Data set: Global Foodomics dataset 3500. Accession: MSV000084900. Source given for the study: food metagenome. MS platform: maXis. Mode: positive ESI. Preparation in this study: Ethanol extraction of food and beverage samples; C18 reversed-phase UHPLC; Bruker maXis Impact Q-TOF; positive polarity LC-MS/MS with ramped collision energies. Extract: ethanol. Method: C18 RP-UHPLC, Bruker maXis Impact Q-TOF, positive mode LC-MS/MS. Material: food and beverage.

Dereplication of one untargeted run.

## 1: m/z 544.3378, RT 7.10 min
strong (>30%): 485.2635 [C23H43NaO7P+ loss of C3H9N] 339.2904 [C24H37N+•] 184.0731 146.9814 [C2H5NaO4P+]
medium (5-30%): 544.3359 [C26H52NNaO7P+ (precursor)] 486.2666 340.2918 124.9996 104.1070 [C5H14NO+] 86.0967 [C5H12N+]
weak (<5%): 240.0979
Call: Ion formula C26H52NNaO7P+; adduct and structure open. Likely class: Glycerophospholipids.

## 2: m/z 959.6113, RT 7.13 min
strong (>30%): 480.3085 339.2901 [C21H39O3+]
medium (5-30%): 481.3120 463.2993 462.2984 419.2562 340.2924 184.0725 [C5H15NO4P+]
weak (<5%): 482.3172 308.2950 [C20H38NO+] 216.0619 [C5H15NO6P+]
Call: Ion formula C46H93N2O14P2+; adduct and structure open. Likely class: Glycerophospholipids.

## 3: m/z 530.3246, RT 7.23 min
strong (>30%): 390.3067 389.3045 [C25H41O3+ loss of C2H8NO4P]
medium (5-30%): 473.2663 [C24H42O7P+ loss of C3H7N] 391.3110 359.3102 358.3098 [C24H40NO+ loss of C3H9O6P] 316.2713 277.2182 233.1884 209.0779 203.1805 195.0992 184.0712 181.0833 173.0203 [C3H10O6P+] 133.1016 [C10H13+] 131.0862 [C10H11+] 123.1155 123.0421 121.1013 [C9H13+] 119.0858 [C9H11+] 104.1067 [C5H14NO+] 95.0855 [C7H11+] 91.0540 [C7H7+] 81.0694 [C6H9+]
weak (<5%): 327.2880 [C20H39O3+] 237.1073 217.1932 199.1476 [C15H19+] 161.1339 155.0131 145.1020 135.1163 [C10H15+] 109.1008 [C8H13+] 93.0697 [C7H9+]
Call: Ion formula C27H49NO7P+; adduct and structure open. Likely class: Glycerophospholipids.

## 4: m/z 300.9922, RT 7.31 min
strong (>30%): 300.9923 [C14H9N2S3+ (precursor)] 165.9775 [C7H4NS2+ loss of C7H5NS]
medium (5-30%): 167.9734 166.9832
Call: Likely formula C14H8N2S3 ([M+H]+, ion C14H9N2S3+).
Structure candidates for C14H8N2S3 [M+H]+, most likely first: 2-(1,3-benzothiazol-2-ylsulfanyl)-1,3-benzothiazole, c1ccc2sc(Sc3nc4ccccc4s3)nc2c1: 0.31 | 1-isothiocyanato-4-(4-isothiocyanatophenyl)sulfanylbenzene, S=C=Nc1ccc(Sc2ccc(N=C=S)cc2)cc1: 0.06 | not listed: 0.63

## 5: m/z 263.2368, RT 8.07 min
strong (>30%): 95.0854 [C7H11+ loss of C11H20O] 93.0694 [C7H9+ loss of C11H22O] 81.0699 [C6H9+ loss of C12H22O]
medium (5-30%): 263.2381 [C18H31O+ (precursor)] 245.2266 [C18H29+ loss of H2O] 175.1501 165.1644 [C12H21+ loss of C6H10O] 163.1494 161.1316 [C12H17+ loss of C6H14O] 151.1502 147.1165 [C11H15+ loss of C7H16O] 137.1309 135.1160 [C10H15+ loss of C8H16O] 134.1050 133.1015 [C10H13+ loss of C8H18O] 123.1183 121.0997 119.0854 [C9H11+ loss of C9H20O] 111.0780 109.1011 [C8H13+ loss of C10H18O] 109.0660 107.0845 [C8H11+ loss of C10H20O] 105.0699 [C8H9+ loss of C10H22O] 97.0663 96.0874 91.0540 [C7H7+ loss of C11H24O] 79.0540 [C6H7+ loss of C12H24O] 68.0571 67.0535 [C5H7+ loss of C13H24O]
weak (<5%): 205.1931 181.1571 151.1149 149.1315 [C11H17+ loss of C7H14O] 110.1009 85.0666 69.0728
Call: Ion formula C18H31O+; adduct and structure open. Likely class: Fatty Acyls.

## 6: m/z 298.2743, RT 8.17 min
strong (>30%): 298.2736 [C18H36NO2+ (precursor)] 88.0757 [C4H10NO+]
medium (5-30%): 109.1010 [C8H13+ loss of C10H23NO2] 95.0856 [C7H11+] 89.0787
weak (<5%): 211.2049 [C14H27O+ loss of C4H9NO] 85.1011 [C6H13+] 70.0652 [C4H8N+]
Call: Likely formula C18H35NO2 ([M+H]+, ion C18H36NO2+).
Structure candidates for C18H35NO2 [M+H]+, most likely first: 1-morpholin-4-yltetradecan-1-one, CCCCCCCCCCCCCC(=O)N1CCOCC1: 0.36 | not listed: 0.64

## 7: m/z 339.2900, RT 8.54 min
strong (>30%): 339.2901 [C21H39O3+ (precursor)] 135.1164 [C10H15+] 121.1008 [C9H13+] 109.1013 [C8H13+] 107.0853 [C8H11+] 95.0856 [C7H11+] 93.0700 [C7H9+] 81.0701 [C6H9+]
medium (5-30%): 265.2523 [C18H33O+ loss of C3H6O2] 265.1073 247.2397 235.1296 210.0880 209.0779 193.0838 183.0643 181.0825 165.0915 [C10H13O2+ loss of C11H26O] 163.1478 [C12H19+ loss of C9H20O3] 163.0741 150.1369 149.1323 [C11H17+ loss of C10H22O3] 133.1004 [C10H13+] 125.0952 [C8H13O+] 123.1172 [C9H15+] 123.0797 [C8H11O+] 123.0399 122.1045 121.0621 111.0807 [C7H11O+] 97.1002 [C7H13+] 97.0646 [C6H9O+] 96.0892 83.0862 [C6H11+] 79.0556 69.0715
Call: Ion formula C21H39O3+; adduct and structure open. Likely class: Glycerolipids.

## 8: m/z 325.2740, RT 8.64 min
strong (>30%): 147.1171 [C11H15+ loss of C9H22O3] 107.0855 [C8H11+] 95.0857 [C7H11+]
medium (5-30%): 323.1488 311.2975 310.3098 279.2339 265.1044 261.2198 235.1318 209.0780 181.1600 165.1281 [C11H17O+ loss of C9H20O2] 163.1481 [C12H19+ loss of C8H18O3] 159.1151 153.1261 [C10H17O+ loss of C10H20O2] 151.1097 148.1230 145.1004 [C11H13+ loss of C9H24O3] 137.0950 [C9H13O+ loss of C11H24O2] 135.1152 131.0843 [C10H11+ loss of C10H26O3] 125.0951 [C8H13O+] 123.0809 [C8H11O+] 123.0422 121.1002 [C9H13+] 119.0865 109.1011 [C8H13+] 105.0692 [C8H9+] 99.0815 97.0644 [C6H9O+] 93.0691 [C7H9+] 91.0541 [C7H7+] 81.0691 [C6H9+] 79.0543 [C6H7+] 67.0543 [C5H7+]
Call: Ion formula C20H37O3+; adduct and structure open.

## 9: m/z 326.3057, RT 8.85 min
strong (>30%): 326.3055 [C20H40NO2+ (precursor)] 88.0758 [C4H10NO+]
medium (5-30%): 109.1006 [C8H13+] 95.0848 [C7H11+] 85.1015 [C6H13+] 70.0660
weak (<5%): 107.0848 [C8H11+] 97.1006 [C7H13+] 93.0697 [C7H9+] 89.0796
Call: Ion formula C20H40NO2+; adduct and structure open.

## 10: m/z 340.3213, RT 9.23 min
strong (>30%): 340.3214 [C21H42NO2+ (precursor)] 88.0756 [C4H10NO+]
medium (5-30%): 109.1007 [C8H13+] 95.0857 [C7H11+]
weak (<5%): 85.1012 [C6H13+]
Call: Likely formula C21H41NO2 ([M+H]+, ion C21H42NO2+).
Structure candidates for C21H41NO2 [M+H]+, most likely first: 1-morpholin-4-ylheptadecan-1-one, CCCCCCCCCCCCCCCCC(=O)N1CCOCC1: 0.28 | not listed: 0.72

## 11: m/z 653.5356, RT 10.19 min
strong (>30%): 651.4604 650.5037 617.5148 [C39H69O5+ loss of 2 H2O] 355.2853 339.2895 [C21H39O3+] 337.2739 [C21H37O3+]
medium (5-30%): 635.5251 [C39H71O6+ loss of H2O] 618.5215 [C39H70O5+•] 503.4099 356.2884 351.2534 [C21H35O4+] 340.2949 338.2773 329.1585 [C16H25O7+] 281.2485 279.2316 [C18H31O2+] 277.2135 263.2372 [C18H31O+] 245.2267 [C18H29+] 237.1091 209.0792 165.1264 [C11H17O+] 155.1437 [C10H19O+] 149.1312 147.1171 [C11H15+] 141.1272 [C9H17O+] 137.1317 [C10H17+] 135.1162 [C10H15+] 133.1004 [C10H13+] 123.1163 [C9H15+] 123.0416 121.1011 [C9H13+] 109.1009 [C8H13+] 97.1007 [C7H13+] 95.0852 [C7H11+] 81.0700 [C6H9+]
Call: Likely formula C39H72O7 ([M+H]+, ion C39H73O7+).

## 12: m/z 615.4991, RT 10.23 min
strong (>30%): 615.4998 [C39H67O5+ (precursor)]
medium (5-30%): 613.4887 598.4915 597.4895 523.4546 341.1554 337.2742 [C21H37O3+] 335.2584 [C21H35O3+] 329.1581 311.1462 261.2228 253.1038 237.1103 197.0778 193.0834 189.1629 [C14H21+] 175.1474 [C13H19+] 163.1467 161.1315 [C12H17+] 159.1162 [C12H15+] 149.1318 [C11H17+] 147.1164 [C11H15+] 145.0997 137.1334 137.0571 135.1164 [C10H15+] 133.1010 [C10H13+] 123.1171 [C9H15+] 123.0790 123.0410 121.1015 [C9H13+] 109.1005 [C8H13+] 107.0854 [C8H11+] 95.0855 [C7H11+] 93.0692 [C7H9+] 81.0700 [C6H9+]
Call: Likely formula C39H66O5 ([M+H]+, ion C39H67O5+). Likely class: Glycerolipids.

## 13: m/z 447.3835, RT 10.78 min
strong (>30%): 165.0906 [C10H13O2+] 163.0746 [C10H11O2+] 135.0801 [C9H11O+]
medium (5-30%): 430.3742 429.3727 [C29H49O2+ loss of H2O] 205.1213 [C13H17O2+] 191.1054 [C12H15O2+] 181.0861 [C10H13O3+] 177.0901 [C11H13O2+] 166.0943 164.0780 149.0952 [C10H13O+] 139.0755 [C8H11O2+] 107.0848 [C8H11+]
weak (<5%): 447.3824 [C29H51O3+ (precursor)] 137.0947 136.0827
Call: Ion formula C29H51O3+; adduct and structure open.

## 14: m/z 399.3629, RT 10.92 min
strong (>30%): 399.3613 [C28H47O+ (precursor)] 209.0783 123.0795 [C8H11O+] 109.0650 [C7H9O+] 97.0651 [C6H9O+]
medium (5-30%): 382.3610 381.3515 [C28H45+ loss of H2O] 255.1219 213.1638 [C16H21+ loss of C12H26O] 193.0834 191.1431 [C13H19O+] 187.1471 [C14H19+] 181.0816 161.1335 159.1190 149.1341 139.0731 137.1310 137.0946 137.0565 133.1006 [C10H13+] 125.0639 123.1163 [C9H15+] 123.0407 121.1013 [C9H13+] 121.0628 113.0600 110.0658 109.1004 [C8H13+] 107.0853 [C8H11+] 105.0688 [C8H9+] 99.0450 98.0654 95.0849 [C7H11+] 83.0869 81.0698 [C6H9+]
Call: Ion formula C28H47O+; adduct and structure open.
Structure candidates for C28H46O [M+H]+, most likely first: CCC(C)CCCC(C)C1CCC2C3CCC4=CC(=O)CCC4(C)C3CCC12C: 0.23 | campest-4-en-3-one, CC(C)C(C)CCC(C)C1CCC2C3CCC4=CC(=O)CCC4(C)C3CCC12C: 0.11 | Dihydrotachysterol, CC1CCC(O)CC1=CC=C1CCCC2(C)C1CCC2C(C)C=CC(C)C(C)C: 0.04 | CCC(CCCC(C)C)C1CCC2C3CCC4=CC(=O)CCC4(C)C3CCC12C: 0.04 | CC(C)CCCC(C)C1CCC2C3C(C)CC4=CC(=O)CCC4(C)C3CCC12C: 0.03 | not listed: 0.55

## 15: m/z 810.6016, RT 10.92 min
strong (>30%): 184.0733 [C5H15NO4P+]
medium (5-30%): 810.6004 [C46H85NO8P+ (precursor)] 807.5727 167.9930
weak (<5%): 808.5802 185.0763
Call: Lipid: PC 38:4 (C46H84NO8P, [M+H]+).

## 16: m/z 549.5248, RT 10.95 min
strong (>30%): 547.5091 532.5143 531.5146 [C36H67O2+ loss of H2O] 151.1475 [C11H19+] 137.1314 [C10H17+] 123.1172 [C9H15+] 123.0422 111.1171 [C8H15+] 111.0804 [C7H11O+] 109.1012 [C8H13+] 95.0851 [C7H11+]
medium (5-30%): 547.3832 513.5004 [C36H65O+ loss of 2 H2O] 279.1189 267.1202 207.1718 197.0787 193.0826 191.1793 [C14H23+] 181.0843 179.1013 165.1615 163.1489 149.1311 139.1111 [C9H15O+] 137.0966 [C9H13O+] 137.0584 127.1119 [C8H15O+] 125.1311 123.0808 [C8H11O+] 121.1014 [C9H13+] 113.0598 [C6H9O2+] 109.0649 [C7H9O+] 97.1008 [C7H13+] 97.0654 [C6H9O+] 83.0855 [C6H11+]
Call: The ion is best explained as C36H69O3+.

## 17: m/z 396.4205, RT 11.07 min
strong (>30%): 396.4204 [C26H54NO+ (precursor)]
medium (5-30%): 340.3581 [C22H46NO+ loss of C4H8] 130.1588 [C8H20N+]
weak (<5%): 341.3607 285.2980 284.2952 [C18H38NO+ loss of C8H16] 131.1619
Call: Likely formula C26H53NO ([M+H]+, ion C26H54NO+).
Structure candidates for C26H53NO [M+H]+, most likely first: N,N-dibutyloctadecanamide, CCCCCCCCCCCCCCCCCC(=O)N(CCCC)CCCC: 0.24 | N,N-bis(2-methylpropyl)octadecanamide, CCCCCCCCCCCCCCCCCC(=O)N(CC(C)C)CC(C)C: 0.21 | N,N-di(butan-2-yl)octadecanamide, CCCCCCCCCCCCCCCCCC(=O)N(C(C)CC)C(C)CC: 0.04 | not listed: 0.51

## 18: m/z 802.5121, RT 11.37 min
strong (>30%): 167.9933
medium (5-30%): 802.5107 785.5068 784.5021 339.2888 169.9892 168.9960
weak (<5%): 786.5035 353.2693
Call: Unknown.

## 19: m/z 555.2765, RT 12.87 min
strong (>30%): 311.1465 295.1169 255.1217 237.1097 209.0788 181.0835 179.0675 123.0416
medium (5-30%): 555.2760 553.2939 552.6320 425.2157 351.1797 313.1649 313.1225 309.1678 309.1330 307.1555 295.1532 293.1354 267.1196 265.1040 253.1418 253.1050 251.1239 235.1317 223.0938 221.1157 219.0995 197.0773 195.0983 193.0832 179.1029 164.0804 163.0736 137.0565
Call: Not annotated.

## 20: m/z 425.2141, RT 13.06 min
strong (>30%): 425.2142 [C20H34NaO8+ (precursor)] 295.1505 [C14H24NaO5+ loss of C6H10O3] 267.1200 [C12H20NaO5+ loss of C8H14O3] 237.1097 [C11H18NaO4+ loss of C9H16O4] 235.1290 223.0913 209.0775 [C9H14NaO4+] 195.0995 [C9H16NaO3+] 193.0824 [C9H14NaO3+] 181.0835 [C8H14NaO3+] 179.0681 [C8H12NaO3+] 177.0885 [C9H14NaO2+] 123.0407
medium (5-30%): 423.2329 423.1949 335.1831 [C17H28NaO5+ loss of C3H6O3] 307.1496 293.1362 [C14H22NaO5+ loss of C6H12O3] 277.1416 265.1042 [C12H18NaO5+ loss of C8H16O3] 255.1203 [C11H20NaO5+ loss of C9H14O3] 253.1425 [C14H21O4+ loss of C6H13NaO4] 253.1028 251.1261 251.0904 249.1089 [C12H18NaO4+ loss of C8H16O4] 235.0939 [C11H16NaO4+ loss of C9H18O4] 221.1129 205.0833 [C10H14NaO3+] 197.0764 183.0621 [C7H12NaO4+] 179.1035 [C9H16NaO2+] 165.0518 [C7H10NaO3+] 151.0736 [C7H12NaO2+] 137.0572 [C6H10NaO2+] 121.0607
Call: Likely formula C20H34O8 ([M+Na]+, ion C20H34NaO8+).
